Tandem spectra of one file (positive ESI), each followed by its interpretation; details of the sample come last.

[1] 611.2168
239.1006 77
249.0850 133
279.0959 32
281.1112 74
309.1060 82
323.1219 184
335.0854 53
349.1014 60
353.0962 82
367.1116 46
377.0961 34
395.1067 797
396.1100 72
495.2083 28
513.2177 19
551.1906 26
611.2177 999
Ion C24H36N4NaO13+, likely [M+Na]+ of C24H36N4O13; structure open. Retention time: 170 s.
Fragment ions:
  239.1006 C9H16N2NaO4+
  249.0850 C10H14N2NaO4+
  281.1112 C11H18N2NaO5+
  309.1060 C12H18N2NaO6+
  323.1219 C13H20N2NaO6+
  335.0854 C13H16N2NaO7+
  349.1014 C14H18N2NaO7+
  353.0962 C13H18N2NaO8+
  367.1116 C14H20N2NaO8+
  377.0961 C15H18N2NaO8+
  395.1067 C15H20N2NaO9+
  611.2177 precursor

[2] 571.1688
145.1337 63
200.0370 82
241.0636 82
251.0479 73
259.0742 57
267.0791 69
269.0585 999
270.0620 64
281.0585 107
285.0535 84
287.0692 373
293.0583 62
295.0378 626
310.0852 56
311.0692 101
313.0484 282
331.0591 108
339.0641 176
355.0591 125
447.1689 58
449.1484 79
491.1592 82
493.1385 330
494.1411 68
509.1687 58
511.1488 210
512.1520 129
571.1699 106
Ion C24H24FN8O8+; neutral C24H23FN8O8, RDBE 17; structure open. Retention time: 149 s.
Fragment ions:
  310.0852 C14H9FN7O+
  313.0484 C13H6FN6O3+
  331.0591 C13H8FN6O4+
  339.0641 C15H8FN6O3+
  355.0591 C15H8FN6O4+
  493.1385 C22H18FN8O5+
  509.1687 C23H22FN8O5+
  511.1488 C22H20FN8O6+
  512.1520 C22H22N7O8+
  571.1699 precursor

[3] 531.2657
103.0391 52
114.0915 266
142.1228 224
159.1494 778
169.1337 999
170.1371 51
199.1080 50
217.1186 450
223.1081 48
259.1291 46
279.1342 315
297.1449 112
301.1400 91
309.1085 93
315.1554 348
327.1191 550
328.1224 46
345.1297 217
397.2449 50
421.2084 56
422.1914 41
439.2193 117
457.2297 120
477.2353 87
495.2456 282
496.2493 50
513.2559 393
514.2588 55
Ion C23H39N4O10+, likely [M+H]+ of C23H38N4O10; structure open. Retention time: 164 s.
Fragment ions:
  103.0391 C4H7O3+
  114.0915 C6H12NO+
  142.1228 C8H16NO+
  159.1494 C8H19N2O+
  169.1337 C9H17N2O+
  199.1080 C9H15N2O3+
  217.1186 C9H17N2O4+
  223.1081 C11H15N2O3+
  259.1291 C11H19N2O5+
  279.1342 C14H19N2O4+
  297.1449 C14H21N2O5+
  301.1400 C13H21N2O6+
  309.1085 C14H17N2O6+
  315.1554 C14H23N2O6+
  327.1191 C14H19N2O7+
  345.1297 C14H21N2O8+
  397.2449 C19H33N4O5+
  422.1914 C20H28N3O7+
  439.2193 C20H31N4O7+
  457.2297 C20H33N4O8+
  477.2353 C23H33N4O7+
  495.2456 C23H35N4O8+
  513.2559 C23H37N4O9+

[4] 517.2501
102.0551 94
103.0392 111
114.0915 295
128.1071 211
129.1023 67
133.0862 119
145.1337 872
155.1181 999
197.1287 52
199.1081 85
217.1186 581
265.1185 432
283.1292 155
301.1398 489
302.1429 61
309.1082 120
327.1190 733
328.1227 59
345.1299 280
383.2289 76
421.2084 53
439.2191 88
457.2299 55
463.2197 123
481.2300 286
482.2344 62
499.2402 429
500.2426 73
Ion C22H37N4O10+, likely [M+H]+ of C22H36N4O10; structure open. Retention time: 161 s.
Structure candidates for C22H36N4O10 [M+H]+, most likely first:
  CC(=O)NCCCCCNC(=O)C(O)(CC(=O)O)CC(=O)NCCCCCN(O)C(=O)C=CC(=O)O (in silico) 14%
  something else 86%
Fragment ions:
  102.0551 C4H8NO2+
  103.0392 C4H7O3+
  114.0915 C6H12NO+
  128.1071 C7H14NO+
  129.1023 C6H13N2O+
  133.0862 C6H13O3+
  145.1337 C7H17N2O+
  155.1181 C8H15N2O+
  197.1287 C10H17N2O2+
  199.1081 C9H15N2O3+
  217.1186 C9H17N2O4+
  265.1185 C13H17N2O4+
  283.1292 C13H19N2O5+
  301.1398 C13H21N2O6+
  309.1082 C14H17N2O6+
  327.1190 C14H19N2O7+
  345.1299 C14H21N2O8+
  439.2191 C20H31N4O7+
  457.2299 C20H33N4O8+
  463.2197 C22H31N4O7+
  481.2300 C22H33N4O8+
  499.2402 C22H35N4O9+

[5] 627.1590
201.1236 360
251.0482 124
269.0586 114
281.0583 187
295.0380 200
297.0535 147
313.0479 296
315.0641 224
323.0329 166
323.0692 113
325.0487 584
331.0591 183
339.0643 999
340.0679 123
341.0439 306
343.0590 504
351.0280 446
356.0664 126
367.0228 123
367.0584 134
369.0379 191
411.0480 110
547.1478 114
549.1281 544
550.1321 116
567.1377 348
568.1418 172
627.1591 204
Ion C26H24FN8O10+; neutral C26H23FN8O10, RDBE 19; structure open. Retention time: 160 s.
Fragment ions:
  549.1281 C24H18FN8O7+
  567.1377 C24H20FN8O8+
  627.1591 precursor

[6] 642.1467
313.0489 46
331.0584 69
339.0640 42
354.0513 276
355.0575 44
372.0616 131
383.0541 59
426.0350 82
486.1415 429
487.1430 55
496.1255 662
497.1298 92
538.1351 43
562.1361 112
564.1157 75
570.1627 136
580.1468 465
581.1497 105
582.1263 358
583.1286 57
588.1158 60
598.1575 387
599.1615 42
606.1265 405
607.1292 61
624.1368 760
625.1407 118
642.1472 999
The ion is best explained as C25H31F3NO13S+. Retention time: 162 s.
Fragment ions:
  354.0513 C8H17FNO11S+
  372.0616 C8H19FNO12S+
  426.0350 C13H16NO13S+
  564.1157 C23H25F3NO10S+
  580.1468 C24H29F3NO10S+
  582.1263 C23H27F3NO11S+
  588.1158 C25H25F3NO10S+
  598.1575 C24H31F3NO11S+
  606.1265 C25H27F3NO11S+
  624.1368 C25H29F3NO12S+
  642.1472 precursor

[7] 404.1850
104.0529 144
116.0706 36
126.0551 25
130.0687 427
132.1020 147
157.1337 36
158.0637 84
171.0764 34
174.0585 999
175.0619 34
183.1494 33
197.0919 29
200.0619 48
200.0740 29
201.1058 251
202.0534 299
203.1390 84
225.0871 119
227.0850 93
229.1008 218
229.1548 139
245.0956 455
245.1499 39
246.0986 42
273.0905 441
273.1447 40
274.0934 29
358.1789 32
Ion C17H30N3O6S+, likely [M+H]+ of C17H29N3O6S; structure open. Retention time: 175 s.
Fragment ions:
  104.0529 C4H10NS+
  130.0687 C6H12NS+
  132.1020 C6H14NO2+
  158.0637 C7H12NOS+
  174.0585 C7H12NO2S+
  201.1058 C9H17N2OS+
  202.0534 C8H12NO3S+
  203.1390 C9H19N2O3+
  225.0871 C10H13N2O4+
  227.0850 C10H15N2O2S+
  229.1008 C10H17N2O2S+
  229.1548 C11H21N2O3+
  245.0956 C10H17N2O3S+
  273.0905 C11H17N2O4S+

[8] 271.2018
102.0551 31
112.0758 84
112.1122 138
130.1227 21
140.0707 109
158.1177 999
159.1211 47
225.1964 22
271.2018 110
Ion C14H27N2O3+, likely [M+H]+ of C14H26N2O3; structure open. Likely class: Carboxylic acids and derivatives. Retention time: 176 s.
Structure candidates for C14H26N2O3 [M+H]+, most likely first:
  CC(C)CC(NC(C)C(=O)NC1CCCC1)C(=O)O 43%
  CC(C)CC(NC(C)C(=O)N1CCCCC1)C(=O)O 7%
  something else 50%
Fragment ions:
  112.0758 C6H10NO+
  112.1122 C7H14N+
  140.0707 C7H10NO2+
  158.1177 C8H16NO2+
  271.2018 precursor

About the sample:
Sample origin: Flavobacterium sp. GV030
MS platform: Q Exactive
Study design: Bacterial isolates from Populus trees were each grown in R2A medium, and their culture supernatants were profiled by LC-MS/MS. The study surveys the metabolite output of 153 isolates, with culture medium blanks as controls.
Run details: method: C18 reverse phase, positive mode, Q Exactive; material: culture supernatant; extract: methanol-water (1:1); medium: R2A; strain: Flavobacterium sp. GV030
Data set: Populus trees 153 microbial isolates
Keywords: Populus tree, Plant-microbiome
MassIVE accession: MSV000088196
